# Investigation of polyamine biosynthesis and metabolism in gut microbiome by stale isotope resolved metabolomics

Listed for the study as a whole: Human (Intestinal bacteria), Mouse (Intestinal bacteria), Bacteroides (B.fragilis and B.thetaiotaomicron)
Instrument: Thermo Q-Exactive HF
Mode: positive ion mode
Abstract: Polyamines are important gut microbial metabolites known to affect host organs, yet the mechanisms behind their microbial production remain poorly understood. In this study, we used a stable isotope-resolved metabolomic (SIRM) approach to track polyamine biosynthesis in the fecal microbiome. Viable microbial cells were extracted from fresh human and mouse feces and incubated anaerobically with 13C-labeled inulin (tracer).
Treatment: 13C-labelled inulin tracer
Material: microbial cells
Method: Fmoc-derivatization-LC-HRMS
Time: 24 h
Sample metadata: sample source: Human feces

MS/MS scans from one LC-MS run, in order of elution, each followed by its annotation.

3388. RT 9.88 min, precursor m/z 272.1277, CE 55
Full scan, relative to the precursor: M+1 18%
57.0707 9 C4H9+
178.0775 38 C14H10+•
179.0854 100 C14H11+ (loss of C2H7NO3)
180.0885 10
Call: C16H18NO3+; most likely C16H14O3 as [M+NH4]+. No structure assigned. Class: Fluorenes. Confidence 0.91.
Chance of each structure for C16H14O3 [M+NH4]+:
O-methoxycarbonyl-(9H-fluoren-9-yl)methanol, COC(=O)OCC1c2ccccc2-c2ccccc21 (27%)
9H-fluoren-9-ylmethyl 2-hydroxyacetate, O=C(CO)OCC1c2ccccc2-c2ccccc21 (5%)
CC(=O)OOCC1c2ccccc2-c2ccccc21 (in silico) (3%)
something else (65%)

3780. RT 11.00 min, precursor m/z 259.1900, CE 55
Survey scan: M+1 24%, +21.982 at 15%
55.0551 57 C4H7+
57.0707 50 C4H9+
59.0499 12 C3H7O+
83.0497 40 C5H7O+ (loss of C9H20O3)
101.0600 100 C5H9O2+ (loss of C9H18O2)
111.0443 25 C6H7O2+ (loss of C8H20O2)
129.0545 36 C6H9O3+ (loss of C8H18O)
147.0648 8 C6H11O4+ (loss of C8H16)
Call: C14H27O4+; most likely C14H26O4 as [M+H]+. No structure assigned. Class: Fatty Acyls. Confidence 0.99.
Chance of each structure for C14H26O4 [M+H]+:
Diisobutyl adipate, CC(C)COC(=O)CCCCC(=O)OCC(C)C (47%)
dibutyladipate, CCCCOC(=O)CCCCC(=O)OCCCC (10%)
something else (43%)

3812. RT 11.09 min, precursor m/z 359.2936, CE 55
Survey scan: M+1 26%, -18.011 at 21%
55.0551 23 C4H7+
57.0707 6 C4H9+
67.0549 51 C5H7+
69.0705 24 C5H9+
79.0547 33 C6H7+
81.0704 84 C6H9+
83.0862 16 C6H11+
85.0653 6 C5H9O+
91.0544 15 C7H7+
93.0702 72 C7H9+
95.0858 100 C7H11+
105.0698 20 C8H9+
107.0857 72 C8H11+
109.1013 37 C8H13+
119.0855 18 C9H11+
121.1011 60 C9H13+
123.1168 9 C9H15+
133.1010 21 C10H13+
135.0806 6 C9H11O+
135.1167 57 C10H15+
145.1009 7 C11H13+
147.1163 15 C11H15+
149.1325 25 C11H17+
161.1321 8 C12H17+ (loss of C12H22O2)
163.1480 9 C12H19+ (loss of C12H20O2)
175.1480 6 C13H19+ (loss of C11H20O2)
Call: Ion formula C24H39O2+; adduct and structure open. Confidence 1.00.

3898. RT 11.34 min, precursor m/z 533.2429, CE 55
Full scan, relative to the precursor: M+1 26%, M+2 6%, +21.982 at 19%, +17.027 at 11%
55.0551 5 C4H7+
72.0815 19 C4H10N+
98.0604 7 C5H8NO+
178.0776 44 C14H10+•
179.0854 100 C14H11+
180.0887 9
Call: C34H33N2O4+; most likely C34H32N2O4 as [M+H]+. No structure assigned. Confidence 0.93.
Chance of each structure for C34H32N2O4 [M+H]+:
O=C(NCCCCNC(=O)OCC1c2ccccc2-c2ccccc21)OCC1c2ccccc2-c2ccccc21 (in silico) (23%)
something else (77%)

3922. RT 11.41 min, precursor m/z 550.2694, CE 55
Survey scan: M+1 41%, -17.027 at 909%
55.0552 5 C4H7+
72.0814 18 C4H10N+
98.0603 8 C5H8NO+
178.0775 35 C14H10+•
179.0853 100 C14H11+
180.0887 8
Call: Ion formula C34H36N3O4+; adduct and structure open. Another ion of the same compound would help confirm this. Confidence 0.91.

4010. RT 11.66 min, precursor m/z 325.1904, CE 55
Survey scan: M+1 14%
86.0969 20 C5H12N+
178.0775 33 C14H10+•
179.0853 100 C14H11+ (loss of C6H14N2O2)
180.0886 10
Call: Ion formula C20H25N2O2+; adduct and structure open. Class: Fluorenes. Confidence 1.00.

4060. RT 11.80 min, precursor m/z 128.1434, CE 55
53.0031 5
55.0551 24 C4H7+ (loss of C4H11N)
58.0660 14 C3H8N+ (loss of C5H10)
59.0499 8
67.0550 7 C5H7+ (loss of C3H11N)
69.0706 36 C5H9+ (loss of C3H9N)
83.0861 12 C6H11+ (loss of C2H7N)
86.0969 100 C5H12N+ (loss of C3H6)
87.1001 6
128.1434 52 C8H18N+ precursor
Call: C8H18N+; most likely C8H17N as [M+H]+. No structure assigned. Confidence 0.91.

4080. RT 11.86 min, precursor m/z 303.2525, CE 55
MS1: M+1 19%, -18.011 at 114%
53.0031 7 C3HO+
55.0551 12 C4H7+
57.0707 100 C4H9+
58.0660 10
67.0550 24 C5H7+
69.0707 21 C5H9+
71.0862 46 C5H11+
81.0704 21 C6H9+
85.1016 18 C6H13+
91.0547 29 C7H7+
95.0859 34 C7H11+
109.1014 8 C8H13+ (loss of C9H22O4)
Call: C17H35O4+; most likely C17H34O4 as [M+H]+. No structure assigned. Confidence 0.98.

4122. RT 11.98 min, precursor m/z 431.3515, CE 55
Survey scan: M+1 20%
55.0551 6 C4H7+
67.0550 4 C5H7+
69.0706 7 C5H9+
81.0705 5 C6H9+
83.0860 4 C6H11+
95.0859 10 C7H11+
123.0805 11 C8H11O+
151.0753 100 C9H11O2+
152.0787 5
Call: Ion formula C28H47O3+; adduct and structure open. Confidence 1.00.

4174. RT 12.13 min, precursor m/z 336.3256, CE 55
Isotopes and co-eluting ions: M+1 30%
55.0189 6 C3H3O+
55.0551 92 C4H7+
57.0707 37 C4H9+
67.0550 77 C5H7+
69.0342 5 C4H5O+
69.0706 100 C5H9+
70.0656 4 C4H8N+
71.0863 15 C5H11+
79.0547 33 C6H7+
81.0704 96 C6H9+
83.0861 50 C6H11+
86.0606 5 C4H8NO+
91.0546 26 C7H7+
93.0702 28 C7H9+
95.0859 69 C7H11+
97.0651 11 C6H9O+
97.1016 23 C7H13+
100.0760 8 C5H10NO+
105.0703 15 C8H9+
107.0857 13 C8H11+
109.0652 8 C7H9O+
109.1013 29 C8H13+
111.0807 4 C7H11O+
119.0856 10 C9H11+
121.1010 10 C9H13+
123.1168 5 C9H15+
133.1011 13 C10H13+
149.0961 16 C10H13O+ (loss of C12H29N)
Call: Ion formula C22H42NO+; adduct and structure open. Confidence 0.99.

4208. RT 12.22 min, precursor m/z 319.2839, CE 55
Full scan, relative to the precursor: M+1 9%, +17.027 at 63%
53.0030 8
55.0550 8
57.0707 100 C4H9+
59.0500 12
71.0863 51 C5H11+
81.0704 8
85.1017 13 C6H13+
89.0602 56
Call: C18H38O4, seen as [M+H]+. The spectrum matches Triethylene Glycol Monododecyl Ether, CCCCCCCCCCCCOCCOCCOCCO (MSI level 2). Branching and double-bond position are not determined by this spectrum.

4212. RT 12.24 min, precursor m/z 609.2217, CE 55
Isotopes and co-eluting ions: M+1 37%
55.0187 19 C3H3O+
87.0445 28 C4H7O2+
115.0391 47 C5H7O3+
178.0775 52 C9H9FN3+
179.0853 100 C14H11+
180.0886 9
Call: C28H30FN8O7+ fits the precursor and fragments; [M+H]+ of C28H29FN8O7. Structure not assigned.

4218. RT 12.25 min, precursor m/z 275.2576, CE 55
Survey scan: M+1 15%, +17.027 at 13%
53.0031 5
57.0707 100 C4H9+
71.0862 36 C5H11+
85.1016 10 C6H13+ (loss of C10H22O3)
89.0601 20
Call: C16H35O3+; most likely C16H34O3 as [M+H]+. No structure assigned. Class: Organooxygen compounds. Confidence 0.99.
Chance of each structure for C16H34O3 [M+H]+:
2-(2-dodecoxyethoxy)ethanol, CCCCCCCCCCCCOCCOCCO (43%)
1-(2-methoxyethoxymethoxy)dodecane, CCCCCCCCCCCCOCOCCOC (5%)
CCCCCCCCCCCCOCOCC(C)O (in silico) (4%)
CCCCCCCCCCCCOCOCCCO (in silico) (4%)
something else (44%)

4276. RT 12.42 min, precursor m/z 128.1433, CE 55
55.0551 18 C4H7+ (loss of C4H11N)
58.0660 14 C3H8N+ (loss of C5H10)
59.0499 4
69.0706 23 C5H9+ (loss of C3H9N)
83.0861 8 C6H11+ (loss of C2H7N)
86.0969 100 C5H12N+ (loss of C3H6)
128.1434 56 C8H18N+ precursor
Call: C8H18N+; most likely C8H17N as [M+H]+. No structure assigned. Confidence 0.92.

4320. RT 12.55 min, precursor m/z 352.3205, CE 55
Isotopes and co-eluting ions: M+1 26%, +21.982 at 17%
55.0187 32 C3H3O+
55.0551 49 C4H7+
57.0343 5 C3H5O+
57.0707 23 C4H9+
59.0321 4
61.0112 10
67.0549 89 C5H7+
69.0706 67 C5H9+
71.0862 17 C5H11+
75.0268 13
77.0423 32
79.0216 13
79.0548 28 C6H7+
81.0705 94 C6H9+
83.0497 13 C5H7O+
83.0861 36 C6H11+
91.0578 16
93.0371 31
93.0704 28 C7H9+
95.0859 100 C7H11+
97.0651 11 C6H9O+
97.1015 10 C7H13+
107.0853 18 C8H11+
109.1013 28 C8H13+
119.0856 4 C9H11+
121.1011 13 C9H13+
123.1167 5 C9H15+
135.1165 6 C10H15+
Call: Ion formula C22H42NO2+; adduct and structure open. Confidence 0.99.

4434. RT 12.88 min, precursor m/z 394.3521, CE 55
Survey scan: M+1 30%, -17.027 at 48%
57.0707 24 C4H9+
71.0862 10 C5H11+
85.1016 6 C6H13+
89.0602 100
107.0705 6 C4H11O3+
130.0862 5
133.0858 11
Call: C21H48NO5+; most likely C21H44O5 as [M+NH4]+. No structure assigned. Class: Organooxygen compounds. Confidence 0.92.
Chance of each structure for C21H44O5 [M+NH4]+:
2-[2-[2-(2-tridecoxyethoxy)ethoxy]ethoxy]ethanol, CCCCCCCCCCCCCOCCOCCOCCOCCO (48%)
something else (52%)

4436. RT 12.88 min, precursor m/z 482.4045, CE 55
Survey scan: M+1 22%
57.0707 18 C4H9+
71.0862 7 C5H11+
89.0601 100
91.0546 6 C7H7+
130.0858 5
133.0860 11
147.0803 12 C10H11O+
Call: C25H56NO7+; most likely C25H52O7 as [M+NH4]+. No structure assigned. Class: Organooxygen compounds. Confidence 0.93.
Chance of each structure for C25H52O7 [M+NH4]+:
CCCCCCCCCCCCCOCCOCCOCCOCCOCCOCCO (51%)
CC(C)CCCCCCCCCCOCCOCCOCCOCCOCCOCCO (4%)
something else (45%)

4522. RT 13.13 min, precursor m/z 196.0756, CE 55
152.0622 2
169.0646 8 C12H9O+ (loss of HCN)
177.0573 2
178.0648 12 C13H8N+ (loss of H2O)
179.0728 30 C13H9N+•
180.0764 3
196.0755 100 C13H10NO+ precursor
Call: C13H10NO+; most likely C13H9NO as [M+H]+. No structure assigned. Confidence 0.98.
Chance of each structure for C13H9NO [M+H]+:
N-fluoren-9-ylidenehydroxylamine, ON=C1c2ccccc2-c2ccccc21 (49%)
5-oxidophenanthridin-5-ium, [O-][n+]1cc2ccccc2c2ccccc21 (3%)
something else (48%)

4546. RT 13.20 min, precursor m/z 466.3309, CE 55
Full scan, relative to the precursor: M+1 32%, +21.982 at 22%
57.0707 12 C4H9+
62.0609 4 C2H8NO+
71.0862 5 C5H11+
88.0398 4 C3H6NO2+
178.0775 54 C14H10+•
179.0853 100 C14H11+
180.0886 8
244.2631 6 C15H34NO+
Call: Ion formula C30H44NO3+; adduct and structure open. Confidence 0.94.

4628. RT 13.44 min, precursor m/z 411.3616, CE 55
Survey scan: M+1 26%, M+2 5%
55.0551 20 C4H7+
67.0549 40 C5H7+
69.0706 28 C5H9+
72.0815 9
79.0548 17 C6H7+
81.0705 62 C6H9+
83.0861 13 C6H11+
91.0547 35 C7H7+
93.0703 46 C7H9+
95.0859 100 C7H11+
97.1015 12 C7H13+
105.0701 41 C8H9+
107.0858 61 C8H11+
109.1014 70 C8H13+
119.0856 54 C9H11+
121.1013 49 C9H13+
123.1167 22 C9H15+
131.0855 10 C10H11+
133.1011 47 C10H13+
135.1168 23 C10H15+
145.1012 17 C11H13+
147.1167 28 C11H15+
149.1325 14 C11H17+
159.1167 15 C12H15+
161.1323 20 C12H17+
173.1329 11 C13H17+
175.1479 16 C13H19+
187.1474 13
Call: Ion formula C29H47O+; adduct and structure open. Confidence 1.00.
